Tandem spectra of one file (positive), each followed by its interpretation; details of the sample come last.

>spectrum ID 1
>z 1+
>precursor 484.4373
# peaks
60.0813,14 "C3H10N+"
85.0286,100 "C4H5O2+"
89.0598,11
91.8912,8
133.0860,4
484.4373,16 "C29H58NO4+ precursor"
Result: The ion is C29H58NO4+. Class: Fatty Acyls. RT = 388 s

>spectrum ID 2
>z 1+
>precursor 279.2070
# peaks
57.0704,6 "C4H9+"
73.0400,3
133.0650,8 "C9H9O+"
149.0235,7
163.1119,8 "C11H15O+"
219.1747,100 "C15H23O+ (loss of CH4N2O)"
220.1779,16
255.8816,12
257.8773,4
Result: C16H27N2O2+; most likely C16H26N2O2 as [M+H]+. No structure assigned. Class: Benzene and substituted derivatives. RT = 303 s.
Candidates for C16H26N2O2 [M+H]+, with the chance of each: (3,5-ditert-butyl-4-hydroxyphenyl)methylurea, CC(C)(C)c1cc(CNC(N)=O)cc(C(C)(C)C)c1O 0.33; CN(Cc1cc(C(C)(C)C)c(O)c(C(C)(C)C)c1)N=O (in silico) 0.05; something else 0.62

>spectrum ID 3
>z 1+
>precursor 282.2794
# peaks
57.0704,13 "C4H9+"
60.0450,23 "C2H6NO+"
69.0703,18 "C5H9+"
83.0858,17 "C6H11+"
91.8902,9
91.8927,9
95.0855,12 "C7H11+"
97.1013,10 "C7H13+"
121.1013,10 "C9H13+"
282.2793,100 "C18H36NO+ precursor"
Result: The ion is C18H36NO+. RT = 384 s

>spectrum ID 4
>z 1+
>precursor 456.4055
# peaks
60.0813,12 "C3H10N+"
85.0286,100 "C4H5O2+"
86.0320,3
90.9767,3
456.4052,24 "C27H54NO4+ precursor"
Result: Fragments are those of a acylcarnitine. Mass fits CAR 20:0, C27H53NO4, as [M+H]+. RT = 363 s

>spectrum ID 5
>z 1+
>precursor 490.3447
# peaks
183.0725,6
249.0680,10 "C13H14O3P+"
305.1301,35 "C17H22O3P+"
348.2224,6
361.1931,100 "C21H30O3P+"
362.1962,17
417.2550,33 "C25H38O3P+ (loss of C4H11N)"
418.2589,10
473.3180,19 "C29H46O3P+ (loss of NH3)"
474.3225,7
Result: The ion is C29H49NO3P+. This ion alone may not settle the call. RT = 442 s

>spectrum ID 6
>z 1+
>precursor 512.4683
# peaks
60.0813,10 "C3H10N+"
85.0286,100 "C4H5O2+"
86.0319,3
89.0599,17
91.8914,5
109.1013,4
133.0861,13
177.1122,3
327.2008,4
512.4675,14 "C31H62NO4+ precursor"
Result: The ion is C31H62NO4+. RT = 411 s

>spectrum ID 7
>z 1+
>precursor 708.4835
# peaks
59.0497,23 "C3H7O+"
86.0966,10 "C5H12N+"
87.0443,4 "C4H7O2+"
89.0598,33
91.8904,6
101.0598,5 "C5H9O2+"
103.0755,6 "C5H11O2+"
125.0001,6 "C2H6O4P+"
133.0860,14
184.0735,100 "C5H15NO4P+"
Result: The ion is C36H71NO10P+. Class: Glycerophospholipids. RT = 400 s

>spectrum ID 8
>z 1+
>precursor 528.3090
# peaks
62.0605,100 "C2H8NO+"
67.0547,26 "C5H7+"
79.0545,28 "C6H7+"
81.0701,26 "C6H9+"
91.0544,26 "C7H7+"
93.0700,22 "C7H9+"
95.0856,20 "C7H11+"
105.0700,19 "C8H9+"
119.0857,22 "C9H11+"
387.2900,59 "C25H39O3+"
Result: lysophosphatidylethanolamine; LPE 22:5; C27H46NO7P; [M+H]+. RT = 309 s

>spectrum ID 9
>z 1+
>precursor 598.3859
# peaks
59.0497,12 "C3H7O+"
60.0813,6 "C3H10N+"
81.0702,4 "C6H9+"
86.0966,25 "C5H12N+"
89.0598,9
104.1071,72 "C5H14NO+"
125.0000,5 "C2H6O4P+"
133.0863,4
184.0736,100 "C5H15NO4P+"
339.2910,6
Result: [M+H]+ of LPC 24:5, C32H56NO7P (rule-based lipid annotation). RT = 327 s

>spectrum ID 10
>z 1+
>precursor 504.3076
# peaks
62.0606,88 "C2H8NO+"
67.0547,22 "C5H7+"
79.0545,17 "C6H7+"
81.0701,42 "C6H9+"
89.0598,16
93.0701,24 "C7H9+"
95.0857,29 "C7H11+"
107.0857,17 "C8H11+"
363.2900,100 "C23H39O3+"
364.2931,24
Result: [M+H]+ of LPE 20:3, C25H46NO7P (rule-based lipid annotation). RT = 305 s

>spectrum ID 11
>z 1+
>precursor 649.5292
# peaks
59.0497,15 "C3H7O+"
86.0966,10 "C5H12N+"
87.0442,5 "C4H7O2+"
89.0599,20
103.0755,3
125.0001,4
133.0861,10
147.1017,4 "C7H15O3+"
184.0735,100 "C5H15NO4P+"
185.0771,6
Result: Fragments are those of a sphingomyelin. Mass fits SM 30:0;O2, C35H73N2O6P, as [M+H]+. RT = 414 s

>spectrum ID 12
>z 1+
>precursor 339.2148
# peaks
211.0944,46 "C9H16NaO4+"
212.0980,4
339.2148,100 "C17H32NaO5+ precursor"
Result: C17H32NaO5+; most likely C17H32O5 as [M+Na]+. No structure assigned. This ion alone may not settle the call. RT = 268 s

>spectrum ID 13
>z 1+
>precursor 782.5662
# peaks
57.0704,3
59.0497,3
81.0701,3
86.0966,31 "C5H12N+"
95.0856,3
125.0001,6
146.9820,34 "C2H5NaO4P+"
184.0736,100
185.0769,5
Result: The ion is C42H82NNaO8P+. RT = 431 s

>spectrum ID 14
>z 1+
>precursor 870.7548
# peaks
57.0704,34 "C4H9+"
67.0547,68 "C5H7+"
79.0545,37 "C6H7+"
81.0702,100 "C6H9+"
93.0701,62 "C7H9+"
95.0857,97 "C7H11+"
107.0857,37 "C8H11+"
109.1013,49 "C8H13+"
121.1013,36 "C9H13+"
123.1169,35 "C9H15+"
Result: C55H100NO6+; most likely C55H96O6 as [M+NH4]+. No structure assigned. Class: Glycerolipids. RT = 468 s

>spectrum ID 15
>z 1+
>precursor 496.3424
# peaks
60.0813,6 "C3H10N+"
86.0966,14 "C5H12N+"
87.0443,12 "C4H7O2+"
89.0599,38
103.0391,38 "C4H7O3+"
104.1071,66 "C5H14NO+"
133.0859,22
184.0736,100 "C5H15NO4P+"
251.1491,5
297.1549,13
Result: The ion is C24H51NO7P+. Class: Glycerophospholipids. RT = 364 s

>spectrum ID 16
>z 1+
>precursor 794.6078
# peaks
59.0497,3
86.0966,19 "C5H12N+"
89.0597,5
124.9999,6 "C2H6O4P+"
146.9819,14
184.0735,100 "C5H15NO4P+"
185.0767,4
Result: C46H85NO7P+; most likely C46H84NO7P as [M+H]+. No structure assigned. Class: Glycerophospholipids. RT = 392 s

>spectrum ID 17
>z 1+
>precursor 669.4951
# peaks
59.0497,62 "C3H7O+"
73.0288,15 "C3H5O2+"
86.0967,62 "C5H12N+"
87.0443,14 "C4H7O2+"
89.0599,100
91.8910,19
101.0599,14 "C5H9O2+"
133.0861,38
146.9818,44 "C2H5NaO4P+"
486.4290,18 "C30H57NNaO2+"
Result: [M+Na]+ of SM 30:1;O2, C35H71N2O6P. This ion alone may not settle the call. RT = 402 s

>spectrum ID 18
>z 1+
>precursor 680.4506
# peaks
59.0496,8 "C3H7O+"
86.0966,12 "C5H12N+"
89.0599,14
124.9999,6 "C2H6O4P+"
133.0861,4
184.0735,100 "C5H15NO4P+"
185.0767,6
Result: [M]+ of PC 26:1;O2, C34H67NO10P. RT = 367 s

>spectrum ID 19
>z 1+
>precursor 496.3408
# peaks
60.0813,5 "C3H10N+"
86.0967,18 "C5H12N+"
87.0443,6 "C4H7O2+"
89.0598,5
104.1071,84 "C5H14NO+"
105.1105,4
125.0001,10 "C2H6O4P+"
184.0735,100 "C5H15NO4P+"
185.0772,6
355.3215,7 "C22H43O3+"
Result: The ion is C24H51NO7P+. Class: Glycerophospholipids. RT = 343 s

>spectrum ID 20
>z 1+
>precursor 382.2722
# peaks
59.0496,19 "C3H7O+"
69.0702,14 "C5H9+"
81.0701,22 "C6H9+"
83.0857,12 "C6H11+"
95.0858,19 "C7H11+"
97.1013,16 "C7H13+"
266.2846,87
267.2881,20
284.2952,100 "C18H38NO+ (loss of H3PO4)"
285.2986,20
Result: [M+H]+ of SPBP 18:0;O2, C18H40NO5P. RT = 280 s

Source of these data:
Species: Mus musculus
Instrument: Q Exactive
Study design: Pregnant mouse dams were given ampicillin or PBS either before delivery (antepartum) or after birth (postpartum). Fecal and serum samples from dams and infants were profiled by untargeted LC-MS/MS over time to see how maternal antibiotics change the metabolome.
Method: C18 positive mode DDA Q Exactive
Material: serum
Project: Maternal Infant Mouse Antibiotics
